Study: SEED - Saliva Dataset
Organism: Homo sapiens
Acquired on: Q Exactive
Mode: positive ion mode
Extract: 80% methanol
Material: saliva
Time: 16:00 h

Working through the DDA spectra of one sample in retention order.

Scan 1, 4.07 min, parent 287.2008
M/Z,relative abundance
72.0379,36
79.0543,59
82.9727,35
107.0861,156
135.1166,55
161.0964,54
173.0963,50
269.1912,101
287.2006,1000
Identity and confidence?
The ion is C19H27O2+. Likely class: Steroids and steroid derivatives. Confidence 0.99.
Peak assignments: 79.0543: C6H7+ | 107.0861: C8H11+ | 135.1166: C10H15+ | 161.0964: C11H13O+ | 173.0963: C12H13O+ | 269.1912: C19H25O+ (H2O lost) | 287.2006: precursor
Ranked candidates for C19H26O2 [M+H]+: CC12CCC=CC1=CC(=O)C1C2CCC2(C)C(O)CCC12, p=0.30 | Boldenone, CC12C=CC(=O)C=C1CCC1C2CCC2(C)C(O)CCC12, p=0.14 | CC12CCC3C(CCC4=CC(=O)C=CC43C)C1CC(O)C2, p=0.10 | COc1ccc2c(c1)CCC1C2CCC2(C)C(O)CCC12, p=0.06 | CC12CCC3C(C(=O)C=C4C=CCCC43C)C1CC(O)C2 (in silico), p=0.04 | something else, p=0.36

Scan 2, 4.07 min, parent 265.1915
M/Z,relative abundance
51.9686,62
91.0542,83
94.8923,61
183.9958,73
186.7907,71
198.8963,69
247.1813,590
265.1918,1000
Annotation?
The ion is C15H25N2O2+. Confidence 0.98.
Peak assignments: 91.0542: C7H7+ | 247.1813: C15H23N2O+ (H2O lost) | 265.1918: precursor
Ranked candidates for C15H24N2O2 [M+H]+: Sophoranol, O=C1CCCC2C3CCCN4CCCC(O)(CN12)C34, p=0.12 | O=C1C2CC(CN3CCCCC23)C2(O)CCCCN12, p=0.05 | O=C1CC(O)CC2C3CCCN4CCCC(CN12)C34, p=0.03 | something else, p=0.80

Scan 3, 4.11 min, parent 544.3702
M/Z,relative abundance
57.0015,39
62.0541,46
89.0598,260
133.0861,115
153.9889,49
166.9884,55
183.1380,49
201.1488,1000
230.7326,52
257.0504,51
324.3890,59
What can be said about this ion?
C25H54NO11+; most likely C25H50O11 as [M+NH4]+. No structure assigned. Confidence 0.97.
Peak assignments: 89.0598: C4H9O2+ | 133.0861: C6H13O3+ | 183.1380: C11H19O2+ | 201.1488: C11H21O3+ | 257.0504: C7H13O10+
Ranked candidates for C25H50O11 [M+NH4]+: O=C(CCCCCCCCO)OCCOCCOCCOCCOCCOCCOCCOCCO (in silico), p=0.19 | something else, p=0.81

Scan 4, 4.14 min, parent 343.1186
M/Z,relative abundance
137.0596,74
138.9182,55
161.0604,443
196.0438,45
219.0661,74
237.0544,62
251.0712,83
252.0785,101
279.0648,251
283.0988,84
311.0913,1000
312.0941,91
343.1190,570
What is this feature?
The ion is C19H19O6+. Confidence 0.99.
Peak assignments: 137.0596: C8H9O2+ | 161.0604: C10H9O2+ | 219.0661: C12H11O4+ | 237.0544: C15H9O3+ | 251.0712: C16H11O3+ (C3H8O3 lost) | 252.0785: C16H12O3+• | 279.0648: C17H11O4+ (C2H8O2 lost) | 311.0913: C18H15O5+ (CH4O lost) | 343.1190: precursor
Ranked candidates for C19H20O7 [M+H-H2O]+: Curlignan, COC(=O)c1cc(OC)c2c(c1)C(CO)C(c1ccc(O)c(OC)c1)O2, p=0.29 | something else, p=0.71

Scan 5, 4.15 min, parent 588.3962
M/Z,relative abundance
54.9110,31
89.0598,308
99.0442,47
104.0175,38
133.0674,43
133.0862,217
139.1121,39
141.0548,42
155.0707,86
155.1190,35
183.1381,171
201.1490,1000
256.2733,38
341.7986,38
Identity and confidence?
C27H58NO12+; most likely C27H54O12 as [M+NH4]+. No structure assigned. Likely class: Fatty Acyls. Confidence 0.97.
Peak assignments: 89.0598: C4H9O2+ | 99.0442: C5H7O2+ | 133.0862: C6H13O3+ | 141.0548: C7H9O3+ | 155.0707: C8H11O3+ | 183.1381: C11H19O2+ | 201.1490: C11H21O3+
Ranked candidates for C27H54O12 [M+NH4]+: O=C(CCCCCCCCO)OCCOCCOCCOCCOCCOCCOCCOCCOCCO (in silico), p=0.18 | something else, p=0.82

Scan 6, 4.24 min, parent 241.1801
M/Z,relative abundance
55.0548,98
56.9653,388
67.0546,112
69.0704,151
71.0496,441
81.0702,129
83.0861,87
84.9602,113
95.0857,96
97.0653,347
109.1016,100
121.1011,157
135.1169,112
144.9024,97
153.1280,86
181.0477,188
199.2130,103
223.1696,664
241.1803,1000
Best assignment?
The ion is C14H25O3+. Confidence 0.99.
Peak assignments: 55.0548: C4H7+ | 67.0546: C5H7+ | 69.0704: C5H9+ | 71.0496: C4H7O+ | 81.0702: C6H9+ | 83.0861: C6H11+ | 95.0857: C7H11+ | 97.0653: C6H9O+ | 109.1016: C8H13+ | 121.1011: C9H13+ | 135.1169: C10H15+ | 153.1280: C10H17O+ (C4H8O2 lost) | 223.1696: C14H23O2+ (H2O lost) | 241.1803: precursor

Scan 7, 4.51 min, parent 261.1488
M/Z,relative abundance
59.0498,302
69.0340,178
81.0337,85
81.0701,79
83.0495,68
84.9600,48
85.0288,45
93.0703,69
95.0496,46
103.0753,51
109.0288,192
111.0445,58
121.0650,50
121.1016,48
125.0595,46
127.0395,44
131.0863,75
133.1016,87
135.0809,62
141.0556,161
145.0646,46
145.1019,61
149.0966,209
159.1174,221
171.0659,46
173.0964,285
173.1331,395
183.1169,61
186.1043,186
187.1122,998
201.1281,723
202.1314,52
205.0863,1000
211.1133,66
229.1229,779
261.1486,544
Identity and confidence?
The ion is C16H21O3+. Confidence 1.00.
Peak assignments: 59.0498: C3H7O+ | 69.0340: C4H5O+ | 81.0337: C5H5O+ | 81.0701: C6H9+ | 83.0495: C5H7O+ | 85.0288: C4H5O2+ | 93.0703: C7H9+ | 95.0496: C6H7O+ | 103.0753: C5H11O2+ | 109.0288: C6H5O2+ | 111.0445: C6H7O2+ | 121.0650: C8H9O+ | 121.1016: C9H13+ | 125.0595: C7H9O2+ | 127.0395: C6H7O3+ | 131.0863: C10H11+ | 133.1016: C10H13+ | 135.0809: C9H11O+ | 141.0556: C7H9O3+ | 145.0646: C10H9O+ | 145.1019: C11H13+ | 149.0966: C10H13O+ | 159.1174: C12H15+ | 173.0964: C12H13O+ (C4H8O2 lost) | 173.1331: C13H17+ (C3H4O3 lost) | 183.1169: C14H15+ (C2H6O3 lost) | 186.1043: C13H14O+• | 187.1122: C13H15O+ (C3H6O2 lost) | 201.1281: C14H17O+ (C2H4O2 lost) | 205.0863: C12H13O3+ (C4H8 lost) | 211.1133: C15H15O+ (CH6O2 lost) | 229.1229: C15H17O2+ (CH4O lost) | 261.1486: precursor

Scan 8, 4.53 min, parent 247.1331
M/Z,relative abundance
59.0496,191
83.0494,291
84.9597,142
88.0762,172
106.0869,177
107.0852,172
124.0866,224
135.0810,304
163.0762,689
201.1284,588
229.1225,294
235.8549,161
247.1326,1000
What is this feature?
The ion is C15H19O3+. Confidence 1.00.
Peak assignments: 59.0496: C3H7O+ | 83.0494: C5H7O+ | 107.0852: C8H11+ | 135.0810: C9H11O+ | 163.0762: C10H11O2+ (C5H8O lost) | 201.1284: C14H17O+ (CH2O2 lost) | 229.1225: C15H17O2+ (H2O lost) | 247.1326: precursor
Ranked candidates for C15H18O3 [M+H]+: Loxoprofen, CC(C(=O)O)c1ccc(CC2CCCC2=O)cc1, p=0.19 | something else, p=0.81

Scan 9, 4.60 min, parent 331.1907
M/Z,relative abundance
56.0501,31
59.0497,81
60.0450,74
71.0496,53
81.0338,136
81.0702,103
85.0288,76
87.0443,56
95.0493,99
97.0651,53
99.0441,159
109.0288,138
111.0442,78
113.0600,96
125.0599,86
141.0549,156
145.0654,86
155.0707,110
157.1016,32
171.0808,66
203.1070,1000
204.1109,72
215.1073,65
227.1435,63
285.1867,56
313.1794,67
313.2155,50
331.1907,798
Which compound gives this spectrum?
The ion is C20H27O4+. Confidence 1.00.
Peak assignments: 59.0497: C3H7O+ | 71.0496: C4H7O+ | 81.0338: C5H5O+ | 81.0702: C6H9+ | 85.0288: C4H5O2+ | 87.0443: C4H7O2+ | 95.0493: C6H7O+ | 97.0651: C6H9O+ | 99.0441: C5H7O2+ | 109.0288: C6H5O2+ | 111.0442: C6H7O2+ | 113.0600: C6H9O2+ | 125.0599: C7H9O2+ | 141.0549: C7H9O3+ | 145.0654: C10H9O+ | 155.0707: C8H11O3+ | 171.0808: C12H11O+ | 203.1070: C13H15O2+ | 215.1073: C14H15O2+ | 227.1435: C16H19O+ | 285.1867: C19H25O2+ (CH2O2 lost) | 313.1794: C20H25O3+ (H2O lost) | 331.1907: precursor

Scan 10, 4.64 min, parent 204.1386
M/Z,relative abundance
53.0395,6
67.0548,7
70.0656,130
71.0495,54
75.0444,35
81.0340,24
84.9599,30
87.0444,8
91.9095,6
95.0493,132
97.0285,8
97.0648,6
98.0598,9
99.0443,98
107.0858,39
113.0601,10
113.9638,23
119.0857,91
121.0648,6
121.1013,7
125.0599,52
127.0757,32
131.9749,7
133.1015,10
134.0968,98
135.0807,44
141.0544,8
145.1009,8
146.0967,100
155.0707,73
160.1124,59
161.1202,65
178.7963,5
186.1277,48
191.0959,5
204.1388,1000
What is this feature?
Tentative composition C13H18NO+. Confidence 0.52.
Peak assignments: 53.0395: C4H5+ | 67.0548: C5H7+ | 70.0656: C4H8N+ | 71.0495: C4H7O+ | 81.0340: C5H5O+ | 95.0493: C6H7O+ | 97.0648: C6H9O+ | 98.0598: C5H8NO+ | 107.0858: C8H11+ (C5H7NO lost) | 119.0857: C9H11+ (C4H7NO lost) | 121.0648: C8H9O+ (C5H9N lost) | 121.1013: C9H13+ (C4H5NO lost) | 133.1015: C10H13+ (C3H5NO lost) | 134.0968: C9H12N+ (C4H6O lost) | 135.0807: C9H11O+ (C4H7N lost) | 145.1009: C11H13+ (C2H5NO lost) | 146.0967: C10H12N+ (C3H6O lost) | 160.1124: C11H14N+ (C2H4O lost) | 161.1202: C11H15N+• | 186.1277: C13H16N+ (H2O lost) | 204.1388: precursor

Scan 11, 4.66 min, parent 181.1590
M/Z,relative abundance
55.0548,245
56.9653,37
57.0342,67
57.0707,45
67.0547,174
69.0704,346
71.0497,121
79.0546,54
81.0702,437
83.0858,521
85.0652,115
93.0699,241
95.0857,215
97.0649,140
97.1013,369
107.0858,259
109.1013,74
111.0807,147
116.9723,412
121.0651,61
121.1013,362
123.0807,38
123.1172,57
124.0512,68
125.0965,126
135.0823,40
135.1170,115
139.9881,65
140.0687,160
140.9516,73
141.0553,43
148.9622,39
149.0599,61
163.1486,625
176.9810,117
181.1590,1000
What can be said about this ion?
The ion is C12H21O+. Confidence 1.00.
Peak assignments: 55.0548: C4H7+ | 57.0342: C3H5O+ | 57.0707: C4H9+ | 67.0547: C5H7+ | 69.0704: C5H9+ | 71.0497: C4H7O+ | 79.0546: C6H7+ | 81.0702: C6H9+ | 83.0858: C6H11+ (C6H10O lost) | 85.0652: C5H9O+ (C7H12 lost) | 93.0699: C7H9+ (C5H12O lost) | 95.0857: C7H11+ (C5H10O lost) | 97.0649: C6H9O+ (C6H12 lost) | 97.1013: C7H13+ (C5H8O lost) | 107.0858: C8H11+ (C4H10O lost) | 109.1013: C8H13+ (C4H8O lost) | 111.0807: C7H11O+ (C5H10 lost) | 121.1013: C9H13+ (C3H8O lost) | 123.0807: C8H11O+ (C4H10 lost) | 123.1172: C9H15+ (C3H6O lost) | 125.0965: C8H13O+ (C4H8 lost) | 135.1170: C10H15+ (C2H6O lost) | 163.1486: C12H19+ (H2O lost) | 181.1590: precursor

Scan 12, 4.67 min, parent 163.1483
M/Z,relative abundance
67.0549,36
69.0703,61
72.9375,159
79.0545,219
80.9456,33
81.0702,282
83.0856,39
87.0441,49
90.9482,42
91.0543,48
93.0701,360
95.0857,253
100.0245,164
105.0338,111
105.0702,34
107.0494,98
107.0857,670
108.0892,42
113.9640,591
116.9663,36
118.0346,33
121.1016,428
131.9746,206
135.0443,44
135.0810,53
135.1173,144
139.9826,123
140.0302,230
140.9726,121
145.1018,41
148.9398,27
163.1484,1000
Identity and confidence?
The ion is C12H19+. Confidence 0.99.
Peak assignments: 67.0549: C5H7+ (C7H12 lost) | 69.0703: C5H9+ (C7H10 lost) | 79.0545: C6H7+ (C6H12 lost) | 81.0702: C6H9+ (C6H10 lost) | 83.0856: C6H11+ (C6H8 lost) | 91.0543: C7H7+ (C5H12 lost) | 93.0701: C7H9+ (C5H10 lost) | 95.0857: C7H11+ (C5H8 lost) | 105.0702: C8H9+ (C4H10 lost) | 107.0857: C8H11+ (C4H8 lost) | 121.1016: C9H13+ (C3H6 lost) | 135.1173: C10H15+ (C2H4 lost) | 163.1484: precursor

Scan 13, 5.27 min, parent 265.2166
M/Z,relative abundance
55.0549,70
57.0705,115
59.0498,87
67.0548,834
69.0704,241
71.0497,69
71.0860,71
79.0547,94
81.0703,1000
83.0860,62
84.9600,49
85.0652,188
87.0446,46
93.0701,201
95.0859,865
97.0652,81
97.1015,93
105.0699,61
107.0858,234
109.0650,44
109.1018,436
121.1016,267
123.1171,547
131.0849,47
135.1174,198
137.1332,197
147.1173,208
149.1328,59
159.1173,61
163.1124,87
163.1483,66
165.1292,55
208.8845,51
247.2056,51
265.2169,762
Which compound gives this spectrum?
The ion is C17H29O2+. Confidence 1.00.
Peak assignments: 55.0549: C4H7+ | 57.0705: C4H9+ | 59.0498: C3H7O+ | 67.0548: C5H7+ | 69.0704: C5H9+ | 71.0497: C4H7O+ | 71.0860: C5H11+ | 79.0547: C6H7+ | 81.0703: C6H9+ | 83.0860: C6H11+ | 85.0652: C5H9O+ | 87.0446: C4H7O2+ | 93.0701: C7H9+ | 95.0859: C7H11+ | 97.0652: C6H9O+ | 97.1015: C7H13+ | 105.0699: C8H9+ | 107.0858: C8H11+ | 109.0650: C7H9O+ | 109.1018: C8H13+ | 121.1016: C9H13+ | 123.1171: C9H15+ | 131.0849: C10H11+ | 135.1174: C10H15+ | 137.1332: C10H17+ | 147.1173: C11H15+ | 149.1328: C11H17+ | 163.1124: C11H15O+ | 163.1483: C12H19+ | 247.2056: C17H27O+ (H2O lost) | 265.2169: precursor

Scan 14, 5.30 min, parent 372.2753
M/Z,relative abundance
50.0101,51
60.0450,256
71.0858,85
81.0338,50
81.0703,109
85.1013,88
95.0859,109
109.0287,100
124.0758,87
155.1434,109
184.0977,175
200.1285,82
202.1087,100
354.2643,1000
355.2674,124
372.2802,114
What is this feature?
C20H38NO5+; most likely C20H37NO5 as [M+H]+. No structure assigned. Confidence 0.91.
Peak assignments: 60.0450: C2H6NO+ | 71.0858: C5H11+ | 81.0338: C5H5O+ | 81.0703: C6H9+ | 85.1013: C6H13+ | 95.0859: C7H11+ | 109.0287: C6H5O2+ | 124.0758: C7H10NO+ | 155.1434: C10H19O+ | 184.0977: C9H14NO3+ | 200.1285: C10H18NO3+ | 202.1087: C9H16NO4+ | 354.2643: C20H36NO4+ (H2O lost)

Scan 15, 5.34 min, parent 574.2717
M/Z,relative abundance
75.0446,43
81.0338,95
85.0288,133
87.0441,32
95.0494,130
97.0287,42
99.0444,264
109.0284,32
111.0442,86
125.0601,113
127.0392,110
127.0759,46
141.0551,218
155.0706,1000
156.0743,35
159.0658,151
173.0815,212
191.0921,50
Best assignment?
C23H44NO15+; most likely C23H40O15 as [M+NH4]+. No structure assigned. Confidence 0.81.
Peak assignments: 75.0446: C3H7O2+ | 81.0338: C5H5O+ | 85.0288: C4H5O2+ | 95.0494: C6H7O+ | 97.0287: C5H5O2+ | 99.0444: C5H7O2+ | 111.0442: C6H7O2+ | 125.0601: C7H9O2+ | 127.0392: C6H7O3+ | 127.0759: C7H11O2+ | 141.0551: C7H9O3+ | 155.0706: C8H11O3+ | 159.0658: C7H11O4+ | 173.0815: C8H13O4+ | 191.0921: C8H15O5+

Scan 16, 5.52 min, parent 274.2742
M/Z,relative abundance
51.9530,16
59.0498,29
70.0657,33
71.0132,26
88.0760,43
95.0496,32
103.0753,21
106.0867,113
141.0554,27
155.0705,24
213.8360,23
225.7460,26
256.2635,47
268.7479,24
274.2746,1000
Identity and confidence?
C16H36NO2+; most likely C16H35NO2 as [M+H]+. No structure assigned. Confidence 0.87.
Peak assignments: 59.0498: C3H7O+ | 70.0657: C4H8N+ | 88.0760: C4H10NO+ | 103.0753: C5H11O2+ | 106.0867: C4H12NO2+ | 256.2635: C16H34NO+ (H2O lost) | 274.2746: precursor
Ranked candidates: Lauryldiethanolamine, CCCCCCCCCCCCN(CCO)CCO as [M+H]+, p=0.29 | Palmitic acid, CCCCCCCCCCCCCCCC(=O)O as [M+NH4]+, p=0.14 | something else, p=0.57

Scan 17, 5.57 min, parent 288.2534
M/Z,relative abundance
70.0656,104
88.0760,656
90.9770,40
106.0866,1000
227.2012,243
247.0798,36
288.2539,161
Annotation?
[M+H]+, C16H33NO3, CCCCCCCCCCCC(=O)N(CCO)CCO, Lauryl diethanolamide [level 2] The spectrum does not place double bonds or branches. Class: Fatty Acyls.
Peak assignments: 70.0656: C4H8N+ | 88.0760: C4H10NO+ | 106.0866: C4H12NO2+ | 227.2012: C14H27O2+ (C2H7NO lost) | 288.2539: precursor

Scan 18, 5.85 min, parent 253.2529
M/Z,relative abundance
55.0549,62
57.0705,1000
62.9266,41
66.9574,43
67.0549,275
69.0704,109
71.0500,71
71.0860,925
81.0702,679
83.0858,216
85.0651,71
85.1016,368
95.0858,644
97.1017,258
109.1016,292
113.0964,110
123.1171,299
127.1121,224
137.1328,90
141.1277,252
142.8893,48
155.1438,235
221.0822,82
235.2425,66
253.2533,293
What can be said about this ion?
The ion is C17H33O+. Likely class: Fatty Acyls. Confidence 1.00.
Peak assignments: 55.0549: C4H7+ | 57.0705: C4H9+ | 67.0549: C5H7+ | 69.0704: C5H9+ | 71.0500: C4H7O+ | 71.0860: C5H11+ | 81.0702: C6H9+ | 83.0858: C6H11+ | 85.0651: C5H9O+ | 85.1016: C6H13+ | 95.0858: C7H11+ | 97.1017: C7H13+ | 109.1016: C8H13+ | 113.0964: C7H13O+ | 123.1171: C9H15+ | 127.1121: C8H15O+ | 137.1328: C10H17+ | 141.1277: C9H17O+ | 155.1438: C10H19O+ (C7H14 lost) | 235.2425: C17H31+ (H2O lost) | 253.2533: precursor
